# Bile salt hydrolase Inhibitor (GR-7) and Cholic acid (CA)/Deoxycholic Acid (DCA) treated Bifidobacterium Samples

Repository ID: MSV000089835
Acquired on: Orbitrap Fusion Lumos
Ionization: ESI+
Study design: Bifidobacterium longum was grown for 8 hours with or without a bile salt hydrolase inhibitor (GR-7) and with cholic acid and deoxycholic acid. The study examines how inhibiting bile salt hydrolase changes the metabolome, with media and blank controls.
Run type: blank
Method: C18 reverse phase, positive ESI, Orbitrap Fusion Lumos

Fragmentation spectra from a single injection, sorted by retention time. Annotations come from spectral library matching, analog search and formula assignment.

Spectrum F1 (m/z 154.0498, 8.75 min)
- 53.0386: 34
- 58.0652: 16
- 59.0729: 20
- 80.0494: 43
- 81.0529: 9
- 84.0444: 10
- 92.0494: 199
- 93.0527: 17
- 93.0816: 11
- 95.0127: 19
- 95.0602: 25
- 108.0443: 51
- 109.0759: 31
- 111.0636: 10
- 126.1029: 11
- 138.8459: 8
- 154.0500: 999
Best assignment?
C7H8NO3+; most likely C7H7NO3 as [M+H]+. No structure assigned. (p = 0.93).
Assigned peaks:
- 53.0386: C4H5+
- 80.0494: C5H6N+ loss of C2H2O3
- 84.0444: C4H6NO+ loss of C3H2O2
- 92.0494: C6H6N+ loss of CH2O3
- 95.0127: C5H3O2+ loss of C2H5NO
- 108.0443: C6H6NO+ loss of CH2O2
- 154.0500: C7H8NO3+ (precursor)

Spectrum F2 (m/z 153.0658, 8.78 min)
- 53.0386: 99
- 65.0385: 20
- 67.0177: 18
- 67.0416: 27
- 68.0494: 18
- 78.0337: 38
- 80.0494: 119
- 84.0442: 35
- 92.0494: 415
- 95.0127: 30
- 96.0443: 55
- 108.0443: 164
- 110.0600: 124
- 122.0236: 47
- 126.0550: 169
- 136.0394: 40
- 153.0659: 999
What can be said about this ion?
N1-Methyl-2-pyridone-5-carboxamide, Cn1cc(C(N)=O)ccc1=O or a close isomer (C7H8N2O2, [M+H]+). Likely class: Pyridines and derivatives. (p = 0.97).
Assigned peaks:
- 53.0386: C4H5+
- 65.0385: C5H5+ loss of C2H4N2O2
- 67.0177: C4H3O+ loss of C3H6N2O
- 68.0494: C4H6N+ loss of C3H3NO2
- 78.0337: C5H4N+ loss of C2H5NO2
- 80.0494: C5H6N+ loss of C2H3NO2
- 84.0442: C4H6NO+ loss of C3H3NO
- 92.0494: C6H6N+ loss of CH3NO2
- 95.0127: C5H3O2+ loss of C2H6N2
- 96.0443: C5H6NO+ loss of C2H3NO
- 108.0443: C6H6NO+ loss of CH3NO
- 110.0600: C6H8NO+ loss of HNCO
- 122.0236: C6H4NO2+ loss of CH5N
- 126.0550: C6H8NO2+ loss of HCN
- 136.0394: C7H6NO2+ loss of NH3
- 153.0659: C7H9N2O2+ (precursor)
Ranked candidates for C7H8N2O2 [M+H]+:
- N1-Methyl-2-pyridone-5-carboxamide, Cn1cc(C(N)=O)ccc1=O 0.48
- other 0.52

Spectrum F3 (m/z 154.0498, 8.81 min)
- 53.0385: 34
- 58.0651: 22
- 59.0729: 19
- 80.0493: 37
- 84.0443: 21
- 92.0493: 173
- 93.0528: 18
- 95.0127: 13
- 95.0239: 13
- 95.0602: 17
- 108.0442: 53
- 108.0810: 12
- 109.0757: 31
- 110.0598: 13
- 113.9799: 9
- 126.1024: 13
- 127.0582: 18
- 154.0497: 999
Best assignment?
C7H8NO3+; most likely C7H7NO3 as [M+H]+. No structure assigned. (p = 0.94).
Assigned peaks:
- 53.0385: C4H5+
- 80.0493: C5H6N+ loss of C2H2O3
- 84.0443: C4H6NO+ loss of C3H2O2
- 92.0493: C6H6N+ loss of CH2O3
- 95.0127: C5H3O2+ loss of C2H5NO
- 108.0442: C6H6NO+ loss of CH2O2
- 110.0598: C6H8NO+ loss of CO2
- 154.0497: C7H8NO3+ (precursor)

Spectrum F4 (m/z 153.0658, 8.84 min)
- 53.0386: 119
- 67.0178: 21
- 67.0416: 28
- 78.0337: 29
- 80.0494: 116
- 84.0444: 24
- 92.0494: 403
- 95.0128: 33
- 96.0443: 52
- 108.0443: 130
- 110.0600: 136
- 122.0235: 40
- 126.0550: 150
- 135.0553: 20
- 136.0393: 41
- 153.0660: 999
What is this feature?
N1-Methyl-2-pyridone-5-carboxamide, Cn1cc(C(N)=O)ccc1=O or a close isomer (C7H8N2O2, [M+H]+). Likely class: Pyridines and derivatives. (p = 0.97).
Assigned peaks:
- 53.0386: C4H5+
- 67.0178: C4H3O+ loss of C3H6N2O
- 78.0337: C5H4N+ loss of C2H5NO2
- 80.0494: C5H6N+ loss of C2H3NO2
- 84.0444: C4H6NO+ loss of C3H3NO
- 92.0494: C6H6N+ loss of CH3NO2
- 95.0128: C5H3O2+ loss of C2H6N2
- 96.0443: C5H6NO+ loss of C2H3NO
- 108.0443: C6H6NO+ loss of CH3NO
- 110.0600: C6H8NO+ loss of HNCO
- 122.0235: C6H4NO2+ loss of CH5N
- 126.0550: C6H8NO2+ loss of HCN
- 135.0553: C7H7N2O+ loss of H2O
- 136.0393: C7H6NO2+ loss of NH3
- 153.0660: C7H9N2O2+ (precursor)
Ranked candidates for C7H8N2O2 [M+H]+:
- N1-Methyl-2-pyridone-5-carboxamide, Cn1cc(C(N)=O)ccc1=O 0.48
- other 0.52

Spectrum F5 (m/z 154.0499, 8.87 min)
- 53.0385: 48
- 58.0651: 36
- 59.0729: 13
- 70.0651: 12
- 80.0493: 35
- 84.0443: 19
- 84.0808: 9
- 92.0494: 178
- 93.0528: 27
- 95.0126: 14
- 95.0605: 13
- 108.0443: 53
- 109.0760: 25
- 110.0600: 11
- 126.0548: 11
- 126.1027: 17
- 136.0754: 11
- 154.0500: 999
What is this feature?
C7H8NO3+; most likely C7H7NO3 as [M+H]+. No structure assigned. (p = 0.94).
Assigned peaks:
- 53.0385: C4H5+
- 70.0651: C4H8N+ loss of C3O3
- 80.0493: C5H6N+ loss of C2H2O3
- 84.0443: C4H6NO+ loss of C3H2O2
- 92.0494: C6H6N+ loss of CH2O3
- 95.0126: C5H3O2+ loss of C2H5NO
- 108.0443: C6H6NO+ loss of CH2O2
- 110.0600: C6H8NO+ loss of CO2
- 126.0548: C6H8NO2+ loss of CO
- 154.0500: C7H8NO3+ (precursor)

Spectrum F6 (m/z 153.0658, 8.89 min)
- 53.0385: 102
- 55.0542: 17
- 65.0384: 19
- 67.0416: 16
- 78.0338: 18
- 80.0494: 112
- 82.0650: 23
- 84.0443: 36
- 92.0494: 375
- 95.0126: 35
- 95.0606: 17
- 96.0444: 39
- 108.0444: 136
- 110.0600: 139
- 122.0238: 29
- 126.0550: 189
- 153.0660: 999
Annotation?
N1-Methyl-2-pyridone-5-carboxamide, Cn1cc(C(N)=O)ccc1=O or a close isomer (C7H8N2O2, [M+H]+). Likely class: Pyridines and derivatives. (p = 0.97).
Assigned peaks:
- 53.0385: C4H5+
- 55.0542: C4H7+ loss of C3H2N2O2
- 65.0384: C5H5+ loss of C2H4N2O2
- 78.0338: C5H4N+ loss of C2H5NO2
- 80.0494: C5H6N+ loss of C2H3NO2
- 82.0650: C5H8N+ loss of C2HNO2
- 84.0443: C4H6NO+ loss of C3H3NO
- 92.0494: C6H6N+ loss of CH3NO2
- 95.0126: C5H3O2+ loss of C2H6N2
- 95.0606: C5H7N2+ loss of C2H2O2
- 96.0444: C5H6NO+ loss of C2H3NO
- 108.0444: C6H6NO+ loss of CH3NO
- 110.0600: C6H8NO+ loss of HNCO
- 122.0238: C6H4NO2+ loss of CH5N
- 126.0550: C6H8NO2+ loss of HCN
- 153.0660: C7H9N2O2+ (precursor)
Ranked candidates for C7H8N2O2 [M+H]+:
- N1-Methyl-2-pyridone-5-carboxamide, Cn1cc(C(N)=O)ccc1=O 0.48
- other 0.52

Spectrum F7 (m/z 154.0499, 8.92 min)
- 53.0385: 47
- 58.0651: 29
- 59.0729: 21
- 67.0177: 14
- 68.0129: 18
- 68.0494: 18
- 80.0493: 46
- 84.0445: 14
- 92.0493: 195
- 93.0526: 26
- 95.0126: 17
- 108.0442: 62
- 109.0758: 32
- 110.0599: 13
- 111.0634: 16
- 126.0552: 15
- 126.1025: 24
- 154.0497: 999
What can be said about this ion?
C7H8NO3+; most likely C7H7NO3 as [M+H]+. No structure assigned. (p = 0.94).
Assigned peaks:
- 53.0385: C4H5+
- 67.0177: C4H3O+ loss of C3H5NO2
- 68.0129: C3H2NO+ loss of C4H6O2
- 68.0494: C4H6N+ loss of C3H2O3
- 80.0493: C5H6N+ loss of C2H2O3
- 84.0445: C4H6NO+ loss of C3H2O2
- 92.0493: C6H6N+ loss of CH2O3
- 95.0126: C5H3O2+ loss of C2H5NO
- 108.0442: C6H6NO+ loss of CH2O2
- 110.0599: C6H8NO+ loss of CO2
- 126.0552: C6H8NO2+ loss of CO
- 154.0497: C7H8NO3+ (precursor)

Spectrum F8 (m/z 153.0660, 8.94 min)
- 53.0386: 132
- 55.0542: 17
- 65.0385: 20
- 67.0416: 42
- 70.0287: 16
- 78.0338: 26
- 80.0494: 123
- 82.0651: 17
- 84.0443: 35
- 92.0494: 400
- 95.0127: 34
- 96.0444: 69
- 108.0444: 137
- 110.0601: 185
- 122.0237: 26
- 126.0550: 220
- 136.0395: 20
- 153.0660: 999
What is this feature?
Formula C7H8N2O2, ion [M+H]+. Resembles N1-Methyl-2-pyridone-5-carboxamide (Cn1cc(C(=N)O)ccc1=O) but not peak for peak; possibly an isomer. Ambiguous: Cn1ccc(=O)c(C(=N)O)c1 fits too. Class: Organoheterocyclic compounds / Pyridines and derivatives.
Assigned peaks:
- 53.0386: C4H5+
- 55.0542: C4H7+ loss of C3H2N2O2
- 65.0385: C5H5+ loss of C2H4N2O2
- 70.0287: C3H4NO+ loss of C4H5NO
- 78.0338: C5H4N+ loss of C2H5NO2
- 80.0494: C5H6N+ loss of C2H3NO2
- 82.0651: C5H8N+ loss of C2HNO2
- 84.0443: C4H6NO+ loss of C3H3NO
- 92.0494: C6H6N+ loss of CH3NO2
- 108.0444: C6H6NO+ loss of CH3NO
- 110.0601: C6H8NO+ loss of HNCO
- 122.0237: C6H4NO2+ loss of CH5N
- 136.0395: C7H6NO2+ loss of NH3
- 153.0660: C7H9N2O2+ (precursor)

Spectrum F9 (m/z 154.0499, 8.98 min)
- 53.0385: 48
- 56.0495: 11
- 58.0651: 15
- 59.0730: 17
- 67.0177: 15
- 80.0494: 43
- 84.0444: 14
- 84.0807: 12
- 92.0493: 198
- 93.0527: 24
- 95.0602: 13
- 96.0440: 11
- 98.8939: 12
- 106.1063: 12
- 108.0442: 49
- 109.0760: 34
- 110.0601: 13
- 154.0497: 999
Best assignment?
C7H8NO3+; most likely C7H7NO3 as [M+H]+. No structure assigned. (p = 0.92).
Assigned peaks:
- 53.0385: C4H5+
- 56.0495: C3H6N+ loss of C4H2O3
- 67.0177: C4H3O+ loss of C3H5NO2
- 80.0494: C5H6N+ loss of C2H2O3
- 84.0444: C4H6NO+ loss of C3H2O2
- 92.0493: C6H6N+ loss of CH2O3
- 96.0440: C5H6NO+ loss of C2H2O2
- 108.0442: C6H6NO+ loss of CH2O2
- 110.0601: C6H8NO+ loss of CO2
- 154.0497: C7H8NO3+ (precursor)

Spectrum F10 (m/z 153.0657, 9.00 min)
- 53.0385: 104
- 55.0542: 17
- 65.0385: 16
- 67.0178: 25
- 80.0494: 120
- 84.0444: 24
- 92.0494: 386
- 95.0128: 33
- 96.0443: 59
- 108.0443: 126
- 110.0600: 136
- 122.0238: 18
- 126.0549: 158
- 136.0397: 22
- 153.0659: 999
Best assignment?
C7H8N2O2, [M+H]+: Cn1ccc(=O)c(C(=N)O)c1 or an isomer (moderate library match). Could also be N1-Methyl-2-pyridone-5-carboxamide (Cn1cc(C(=N)O)ccc1=O). Compound class: Pyridines and derivatives.
Assigned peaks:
- 53.0385: C4H5+
- 67.0178: C4H3O+ loss of C3H6N2O
- 80.0494: C5H6N+ loss of C2H3NO2
- 84.0444: C4H6NO+ loss of C3H3NO
- 92.0494: C6H6N+ loss of CH3NO2
- 95.0128: C5H3O2+ loss of C2H6N2
- 108.0443: C6H6NO+ loss of CH3NO
- 136.0397: C7H6NO2+ loss of NH3
- 153.0659: C7H9N2O2+ (precursor)

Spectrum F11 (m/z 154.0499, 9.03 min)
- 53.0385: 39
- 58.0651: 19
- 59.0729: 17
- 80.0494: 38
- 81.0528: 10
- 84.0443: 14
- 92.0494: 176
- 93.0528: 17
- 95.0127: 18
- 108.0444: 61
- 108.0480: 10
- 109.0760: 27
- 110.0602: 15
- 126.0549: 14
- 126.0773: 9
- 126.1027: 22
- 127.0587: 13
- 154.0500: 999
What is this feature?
C7H8NO3+; most likely C7H7NO3 as [M+H]+. No structure assigned. (p = 0.94).
Assigned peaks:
- 53.0385: C4H5+
- 80.0494: C5H6N+ loss of C2H2O3
- 84.0443: C4H6NO+ loss of C3H2O2
- 92.0494: C6H6N+ loss of CH2O3
- 95.0127: C5H3O2+ loss of C2H5NO
- 108.0444: C6H6NO+ loss of CH2O2
- 110.0602: C6H8NO+ loss of CO2
- 126.0549: C6H8NO2+ loss of CO
- 154.0500: C7H8NO3+ (precursor)

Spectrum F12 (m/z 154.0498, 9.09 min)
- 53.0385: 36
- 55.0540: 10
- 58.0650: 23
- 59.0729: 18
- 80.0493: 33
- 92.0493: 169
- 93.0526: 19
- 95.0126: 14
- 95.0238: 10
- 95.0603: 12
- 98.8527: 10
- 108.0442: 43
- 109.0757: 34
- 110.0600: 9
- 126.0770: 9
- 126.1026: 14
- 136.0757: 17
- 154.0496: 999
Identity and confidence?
C7H8NO3+; most likely C7H7NO3 as [M+H]+. No structure assigned. (p = 0.92).
Assigned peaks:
- 53.0385: C4H5+
- 55.0540: C4H7+ loss of C3HNO3
- 80.0493: C5H6N+ loss of C2H2O3
- 92.0493: C6H6N+ loss of CH2O3
- 95.0126: C5H3O2+ loss of C2H5NO
- 108.0442: C6H6NO+ loss of CH2O2
- 110.0600: C6H8NO+ loss of CO2
- 154.0496: C7H8NO3+ (precursor)

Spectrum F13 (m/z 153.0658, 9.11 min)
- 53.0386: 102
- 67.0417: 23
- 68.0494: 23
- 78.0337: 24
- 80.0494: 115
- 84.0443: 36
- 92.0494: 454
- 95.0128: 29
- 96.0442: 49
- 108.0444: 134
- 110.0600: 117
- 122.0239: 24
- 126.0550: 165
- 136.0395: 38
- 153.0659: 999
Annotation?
N1-Methyl-2-pyridone-5-carboxamide, Cn1cc(C(N)=O)ccc1=O or a close isomer (C7H8N2O2, [M+H]+). Likely class: Pyridines and derivatives. (p = 0.97).
Assigned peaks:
- 53.0386: C4H5+
- 68.0494: C4H6N+ loss of C3H3NO2
- 78.0337: C5H4N+ loss of C2H5NO2
- 80.0494: C5H6N+ loss of C2H3NO2
- 84.0443: C4H6NO+ loss of C3H3NO
- 92.0494: C6H6N+ loss of CH3NO2
- 95.0128: C5H3O2+ loss of C2H6N2
- 96.0442: C5H6NO+ loss of C2H3NO
- 108.0444: C6H6NO+ loss of CH3NO
- 110.0600: C6H8NO+ loss of HNCO
- 122.0239: C6H4NO2+ loss of CH5N
- 126.0550: C6H8NO2+ loss of HCN
- 136.0395: C7H6NO2+ loss of NH3
- 153.0659: C7H9N2O2+ (precursor)
Ranked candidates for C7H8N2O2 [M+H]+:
- N1-Methyl-2-pyridone-5-carboxamide, Cn1cc(C(N)=O)ccc1=O 0.48
- other 0.52

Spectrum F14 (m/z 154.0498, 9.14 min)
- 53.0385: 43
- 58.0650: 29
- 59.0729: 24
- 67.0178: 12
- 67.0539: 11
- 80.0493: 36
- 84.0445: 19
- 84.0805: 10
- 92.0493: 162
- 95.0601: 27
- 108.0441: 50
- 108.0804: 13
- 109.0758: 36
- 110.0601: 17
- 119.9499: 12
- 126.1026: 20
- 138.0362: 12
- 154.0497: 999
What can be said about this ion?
C7H8NO3+; most likely C7H7NO3 as [M+H]+. No structure assigned. (p = 0.92).
Assigned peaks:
- 53.0385: C4H5+
- 67.0178: C4H3O+ loss of C3H5NO2
- 67.0539: C5H7+ loss of C2HNO3
- 80.0493: C5H6N+ loss of C2H2O3
- 84.0445: C4H6NO+ loss of C3H2O2
- 92.0493: C6H6N+ loss of CH2O3
- 108.0441: C6H6NO+ loss of CH2O2
- 110.0601: C6H8NO+ loss of CO2
- 154.0497: C7H8NO3+ (precursor)

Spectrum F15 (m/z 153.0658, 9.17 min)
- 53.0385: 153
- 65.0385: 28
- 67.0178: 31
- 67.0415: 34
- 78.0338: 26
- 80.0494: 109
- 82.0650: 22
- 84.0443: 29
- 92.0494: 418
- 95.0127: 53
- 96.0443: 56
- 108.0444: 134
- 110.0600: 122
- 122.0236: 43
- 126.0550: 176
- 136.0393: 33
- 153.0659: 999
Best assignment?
N1-Methyl-2-pyridone-5-carboxamide, Cn1cc(C(N)=O)ccc1=O or a close isomer (C7H8N2O2, [M+H]+). Likely class: Pyridines and derivatives. (p = 0.97).
Assigned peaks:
- 53.0385: C4H5+
- 65.0385: C5H5+ loss of C2H4N2O2
- 67.0178: C4H3O+ loss of C3H6N2O
- 78.0338: C5H4N+ loss of C2H5NO2
- 80.0494: C5H6N+ loss of C2H3NO2
- 82.0650: C5H8N+ loss of C2HNO2
- 84.0443: C4H6NO+ loss of C3H3NO
- 92.0494: C6H6N+ loss of CH3NO2
- 95.0127: C5H3O2+ loss of C2H6N2
- 96.0443: C5H6NO+ loss of C2H3NO
- 108.0444: C6H6NO+ loss of CH3NO
- 110.0600: C6H8NO+ loss of HNCO
- 122.0236: C6H4NO2+ loss of CH5N
- 126.0550: C6H8NO2+ loss of HCN
- 136.0393: C7H6NO2+ loss of NH3
- 153.0659: C7H9N2O2+ (precursor)
Ranked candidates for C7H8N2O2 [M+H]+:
- N1-Methyl-2-pyridone-5-carboxamide, Cn1cc(C(N)=O)ccc1=O 0.48
- other 0.52

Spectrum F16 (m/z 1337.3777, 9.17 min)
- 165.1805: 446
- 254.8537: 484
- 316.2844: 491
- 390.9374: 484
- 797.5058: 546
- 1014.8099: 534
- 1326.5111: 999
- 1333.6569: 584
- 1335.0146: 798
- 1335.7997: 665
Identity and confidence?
Not annotated.

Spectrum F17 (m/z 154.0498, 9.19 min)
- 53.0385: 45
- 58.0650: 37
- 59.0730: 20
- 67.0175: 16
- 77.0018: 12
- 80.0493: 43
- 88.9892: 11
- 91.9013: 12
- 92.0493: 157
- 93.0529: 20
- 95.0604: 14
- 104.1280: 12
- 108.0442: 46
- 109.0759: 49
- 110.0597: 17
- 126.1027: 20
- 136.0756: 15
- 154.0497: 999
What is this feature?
C7H8NO3+; most likely C7H7NO3 as [M+H]+. No structure assigned. (p = 0.93).
Assigned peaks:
- 53.0385: C4H5+
- 67.0175: C4H3O+ loss of C3H5NO2
- 80.0493: C5H6N+ loss of C2H2O3
- 92.0493: C6H6N+ loss of CH2O3
- 108.0442: C6H6NO+ loss of CH2O2
- 110.0597: C6H8NO+ loss of CO2
- 154.0497: C7H8NO3+ (precursor)

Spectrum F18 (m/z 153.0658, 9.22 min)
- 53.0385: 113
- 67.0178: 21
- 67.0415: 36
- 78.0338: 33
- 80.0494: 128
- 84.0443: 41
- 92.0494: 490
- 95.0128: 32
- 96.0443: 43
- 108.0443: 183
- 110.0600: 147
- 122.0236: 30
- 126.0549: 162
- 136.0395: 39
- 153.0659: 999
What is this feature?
C7H8N2O2, [M+H]+: Cn1ccc(=O)c(C(=N)O)c1 or an isomer (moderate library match). Alternative with the same formula: N1-Methyl-2-pyridone-5-carboxamide (Cn1cc(C(=N)O)ccc1=O). Class: Organoheterocyclic compounds > Pyridines and derivatives.
Assigned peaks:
- 53.0385: C4H5+
- 67.0178: C4H3O+ loss of C3H6N2O
- 78.0338: C5H4N+ loss of C2H5NO2
- 80.0494: C5H6N+ loss of C2H3NO2
- 84.0443: C4H6NO+ loss of C3H3NO
- 92.0494: C6H6N+ loss of CH3NO2
- 95.0128: C5H3O2+ loss of C2H6N2
- 108.0443: C6H6NO+ loss of CH3NO
- 136.0395: C7H6NO2+ loss of NH3
- 153.0659: C7H9N2O2+ (precursor)

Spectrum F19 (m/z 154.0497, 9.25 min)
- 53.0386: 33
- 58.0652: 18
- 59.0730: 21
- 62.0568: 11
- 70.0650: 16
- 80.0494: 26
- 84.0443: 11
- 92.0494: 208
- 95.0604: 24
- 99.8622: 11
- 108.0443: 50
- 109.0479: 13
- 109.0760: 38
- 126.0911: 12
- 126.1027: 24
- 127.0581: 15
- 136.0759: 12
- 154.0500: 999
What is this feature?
C7H8NO3+; most likely C7H7NO3 as [M+H]+. No structure assigned. (p = 0.93).
Assigned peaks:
- 53.0386: C4H5+
- 70.0650: C4H8N+ loss of C3O3
- 80.0494: C5H6N+ loss of C2H2O3
- 84.0443: C4H6NO+ loss of C3H2O2
- 92.0494: C6H6N+ loss of CH2O3
- 108.0443: C6H6NO+ loss of CH2O2
- 154.0500: C7H8NO3+ (precursor)

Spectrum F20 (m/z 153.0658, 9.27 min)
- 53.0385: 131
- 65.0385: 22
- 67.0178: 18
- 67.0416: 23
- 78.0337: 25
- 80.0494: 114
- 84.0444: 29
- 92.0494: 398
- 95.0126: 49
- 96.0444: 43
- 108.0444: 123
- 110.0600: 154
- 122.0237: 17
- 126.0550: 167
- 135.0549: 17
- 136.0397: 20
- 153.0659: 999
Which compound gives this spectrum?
N1-Methyl-2-pyridone-5-carboxamide, Cn1cc(C(N)=O)ccc1=O or a close isomer (C7H8N2O2, [M+H]+). Likely class: Pyridines and derivatives. (p = 0.97).
Assigned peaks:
- 53.0385: C4H5+
- 65.0385: C5H5+ loss of C2H4N2O2
- 67.0178: C4H3O+ loss of C3H6N2O
- 78.0337: C5H4N+ loss of C2H5NO2
- 80.0494: C5H6N+ loss of C2H3NO2
- 84.0444: C4H6NO+ loss of C3H3NO
- 92.0494: C6H6N+ loss of CH3NO2
- 95.0126: C5H3O2+ loss of C2H6N2
- 96.0444: C5H6NO+ loss of C2H3NO
- 108.0444: C6H6NO+ loss of CH3NO
- 110.0600: C6H8NO+ loss of HNCO
- 122.0237: C6H4NO2+ loss of CH5N
- 126.0550: C6H8NO2+ loss of HCN
- 135.0549: C7H7N2O+ loss of H2O
- 136.0397: C7H6NO2+ loss of NH3
- 153.0659: C7H9N2O2+ (precursor)
Ranked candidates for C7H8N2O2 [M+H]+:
- N1-Methyl-2-pyridone-5-carboxamide, Cn1cc(C(N)=O)ccc1=O 0.48
- other 0.52

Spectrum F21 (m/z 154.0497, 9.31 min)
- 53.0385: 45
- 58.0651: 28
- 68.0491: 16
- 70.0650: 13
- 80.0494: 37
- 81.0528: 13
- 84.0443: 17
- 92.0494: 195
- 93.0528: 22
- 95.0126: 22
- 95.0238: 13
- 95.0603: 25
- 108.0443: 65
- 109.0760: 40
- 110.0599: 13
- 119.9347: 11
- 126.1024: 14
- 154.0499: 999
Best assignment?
C7H8NO3+; most likely C7H7NO3 as [M+H]+. No structure assigned. Likely class: Pyridines and derivatives. (p = 0.94).
Assigned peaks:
- 53.0385: C4H5+
- 68.0491: C4H6N+ loss of C3H2O3
- 70.0650: C4H8N+ loss of C3O3
- 80.0494: C5H6N+ loss of C2H2O3
- 84.0443: C4H6NO+ loss of C3H2O2
- 92.0494: C6H6N+ loss of CH2O3
- 95.0126: C5H3O2+ loss of C2H5NO
- 108.0443: C6H6NO+ loss of CH2O2
- 110.0599: C6H8NO+ loss of CO2
- 154.0499: C7H8NO3+ (precursor)
Ranked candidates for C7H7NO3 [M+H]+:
- 1-methyl-4-oxopyridine-3-carboxylic acid, Cn1ccc(=O)c(C(=O)O)c1 0.23
- 4-Hydroxy-6-methylnicotinic acid, Cc1cc(=O)c(C(=O)O)c[nH]1 0.06
- other 0.71

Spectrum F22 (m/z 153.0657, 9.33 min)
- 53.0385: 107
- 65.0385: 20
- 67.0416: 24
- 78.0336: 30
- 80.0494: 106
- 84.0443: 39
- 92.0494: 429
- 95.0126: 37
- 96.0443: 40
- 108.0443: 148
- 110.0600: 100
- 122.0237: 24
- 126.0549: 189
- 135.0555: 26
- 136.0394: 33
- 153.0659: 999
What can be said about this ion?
C7H8N2O2, [M+H]+: Cn1ccc(=O)c(C(=N)O)c1 or an isomer (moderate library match). Alternative with the same formula: N1-Methyl-2-pyridone-5-carboxamide (Cn1cc(C(=N)O)ccc1=O). Class: Pyridines and derivatives.
Assigned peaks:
- 53.0385: C4H5+
- 78.0336: C5H4N+ loss of C2H5NO2
- 80.0494: C5H6N+ loss of C2H3NO2
- 84.0443: C4H6NO+ loss of C3H3NO
- 92.0494: C6H6N+ loss of CH3NO2
- 95.0126: C5H3O2+ loss of C2H6N2
- 108.0443: C6H6NO+ loss of CH3NO
- 136.0394: C7H6NO2+ loss of NH3
- 153.0659: C7H9N2O2+ (precursor)

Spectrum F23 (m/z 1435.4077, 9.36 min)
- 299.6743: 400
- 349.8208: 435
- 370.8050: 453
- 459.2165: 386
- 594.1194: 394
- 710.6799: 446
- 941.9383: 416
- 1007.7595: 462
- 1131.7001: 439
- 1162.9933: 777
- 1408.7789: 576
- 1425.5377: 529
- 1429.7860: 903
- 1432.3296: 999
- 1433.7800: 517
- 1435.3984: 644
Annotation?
Not annotated.

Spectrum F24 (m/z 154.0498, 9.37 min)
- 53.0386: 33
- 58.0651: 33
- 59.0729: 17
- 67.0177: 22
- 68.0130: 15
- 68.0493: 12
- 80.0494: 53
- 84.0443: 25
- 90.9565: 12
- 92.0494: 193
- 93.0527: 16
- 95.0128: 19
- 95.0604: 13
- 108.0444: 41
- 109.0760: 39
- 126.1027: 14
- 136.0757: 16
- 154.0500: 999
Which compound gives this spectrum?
C7H8NO3+; most likely C7H7NO3 as [M+H]+. No structure assigned. (p = 0.93).
Assigned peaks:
- 53.0386: C4H5+
- 67.0177: C4H3O+ loss of C3H5NO2
- 68.0130: C3H2NO+ loss of C4H6O2
- 68.0493: C4H6N+ loss of C3H2O3
- 80.0494: C5H6N+ loss of C2H2O3
- 84.0443: C4H6NO+ loss of C3H2O2
- 92.0494: C6H6N+ loss of CH2O3
- 95.0128: C5H3O2+ loss of C2H5NO
- 108.0444: C6H6NO+ loss of CH2O2
- 154.0500: C7H8NO3+ (precursor)

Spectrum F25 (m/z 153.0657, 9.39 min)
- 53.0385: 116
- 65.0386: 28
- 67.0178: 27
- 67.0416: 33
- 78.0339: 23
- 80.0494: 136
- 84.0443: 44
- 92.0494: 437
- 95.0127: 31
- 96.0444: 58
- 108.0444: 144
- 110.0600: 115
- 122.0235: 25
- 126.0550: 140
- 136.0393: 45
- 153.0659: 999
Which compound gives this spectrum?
[M+H]+ of C7H8N2O2; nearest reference Cn1ccc(=O)c(C(=N)O)c1, or a close isomer. Compound class: Organoheterocyclic compounds > Pyridines and derivatives.
Assigned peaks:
- 53.0385: C4H5+
- 67.0178: C4H3O+ loss of C3H6N2O
- 78.0339: C5H4N+ loss of C2H5NO2
- 80.0494: C5H6N+ loss of C2H3NO2
- 84.0443: C4H6NO+ loss of C3H3NO
- 92.0494: C6H6N+ loss of CH3NO2
- 95.0127: C5H3O2+ loss of C2H6N2
- 108.0444: C6H6NO+ loss of CH3NO
- 136.0393: C7H6NO2+ loss of NH3
- 153.0659: C7H9N2O2+ (precursor)

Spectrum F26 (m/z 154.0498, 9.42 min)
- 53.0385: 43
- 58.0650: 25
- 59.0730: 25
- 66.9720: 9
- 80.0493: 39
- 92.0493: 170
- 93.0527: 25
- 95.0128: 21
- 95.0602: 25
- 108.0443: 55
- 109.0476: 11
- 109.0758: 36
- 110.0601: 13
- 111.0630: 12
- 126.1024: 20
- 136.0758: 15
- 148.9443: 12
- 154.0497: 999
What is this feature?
C7H8NO3+; most likely C7H7NO3 as [M+H]+. No structure assigned. (p = 0.94).
Assigned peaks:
- 53.0385: C4H5+
- 80.0493: C5H6N+ loss of C2H2O3
- 92.0493: C6H6N+ loss of CH2O3
- 95.0128: C5H3O2+ loss of C2H5NO
- 108.0443: C6H6NO+ loss of CH2O2
- 110.0601: C6H8NO+ loss of CO2
- 154.0497: C7H8NO3+ (precursor)

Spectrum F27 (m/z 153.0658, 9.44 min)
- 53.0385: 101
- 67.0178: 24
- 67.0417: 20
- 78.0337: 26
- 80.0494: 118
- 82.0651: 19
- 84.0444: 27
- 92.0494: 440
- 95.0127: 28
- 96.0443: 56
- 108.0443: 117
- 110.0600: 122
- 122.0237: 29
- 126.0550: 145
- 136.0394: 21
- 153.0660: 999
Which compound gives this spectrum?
Level 3: C7H8N2O2 | [M+H]+ | Cn1ccc(=O)c(C(=N)O)c1 or isomer Alternative with the same formula: N1-Methyl-2-pyridone-5-carboxamide (Cn1cc(C(=N)O)ccc1=O). Class: Organoheterocyclic compounds > Pyridines and derivatives.
Assigned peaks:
- 53.0385: C4H5+
- 67.0178: C4H3O+ loss of C3H6N2O
- 78.0337: C5H4N+ loss of C2H5NO2
- 80.0494: C5H6N+ loss of C2H3NO2
- 84.0444: C4H6NO+ loss of C3H3NO
- 92.0494: C6H6N+ loss of CH3NO2
- 95.0127: C5H3O2+ loss of C2H6N2
- 108.0443: C6H6NO+ loss of CH3NO
- 136.0394: C7H6NO2+ loss of NH3
- 153.0660: C7H9N2O2+ (precursor)

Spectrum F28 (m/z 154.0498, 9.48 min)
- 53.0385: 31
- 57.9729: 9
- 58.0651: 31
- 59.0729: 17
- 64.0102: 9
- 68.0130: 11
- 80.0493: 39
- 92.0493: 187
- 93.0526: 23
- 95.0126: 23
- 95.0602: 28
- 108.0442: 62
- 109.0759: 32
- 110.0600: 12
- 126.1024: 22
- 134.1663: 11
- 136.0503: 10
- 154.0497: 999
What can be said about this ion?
C7H8NO3+; most likely C7H7NO3 as [M+H]+. No structure assigned. (p = 0.92).
Assigned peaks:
- 53.0385: C4H5+
- 68.0130: C3H2NO+ loss of C4H6O2
- 80.0493: C5H6N+ loss of C2H2O3
- 92.0493: C6H6N+ loss of CH2O3
- 95.0126: C5H3O2+ loss of C2H5NO
- 108.0442: C6H6NO+ loss of CH2O2
- 110.0600: C6H8NO+ loss of CO2
- 154.0497: C7H8NO3+ (precursor)

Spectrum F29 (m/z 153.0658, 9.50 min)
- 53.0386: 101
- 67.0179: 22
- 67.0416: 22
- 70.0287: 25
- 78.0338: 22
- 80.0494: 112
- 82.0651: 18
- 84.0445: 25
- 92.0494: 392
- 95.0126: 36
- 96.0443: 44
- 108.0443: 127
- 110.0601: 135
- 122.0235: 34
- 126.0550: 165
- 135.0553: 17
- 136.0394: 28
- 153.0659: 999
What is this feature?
N1-Methyl-2-pyridone-5-carboxamide, Cn1cc(C(N)=O)ccc1=O or a close isomer (C7H8N2O2, [M+H]+). Likely class: Pyridines and derivatives. (p = 0.97).
Assigned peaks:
- 53.0386: C4H5+
- 67.0179: C4H3O+ loss of C3H6N2O
- 70.0287: C3H4NO+ loss of C4H5NO
- 78.0338: C5H4N+ loss of C2H5NO2
- 80.0494: C5H6N+ loss of C2H3NO2
- 82.0651: C5H8N+ loss of C2HNO2
- 84.0445: C4H6NO+ loss of C3H3NO
- 92.0494: C6H6N+ loss of CH3NO2
- 95.0126: C5H3O2+ loss of C2H6N2
- 96.0443: C5H6NO+ loss of C2H3NO
- 108.0443: C6H6NO+ loss of CH3NO
- 110.0601: C6H8NO+ loss of HNCO
- 122.0235: C6H4NO2+ loss of CH5N
- 126.0550: C6H8NO2+ loss of HCN
- 135.0553: C7H7N2O+ loss of H2O
- 136.0394: C7H6NO2+ loss of NH3
- 153.0659: C7H9N2O2+ (precursor)
Ranked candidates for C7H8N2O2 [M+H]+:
- N1-Methyl-2-pyridone-5-carboxamide, Cn1cc(C(N)=O)ccc1=O 0.48
- other 0.52
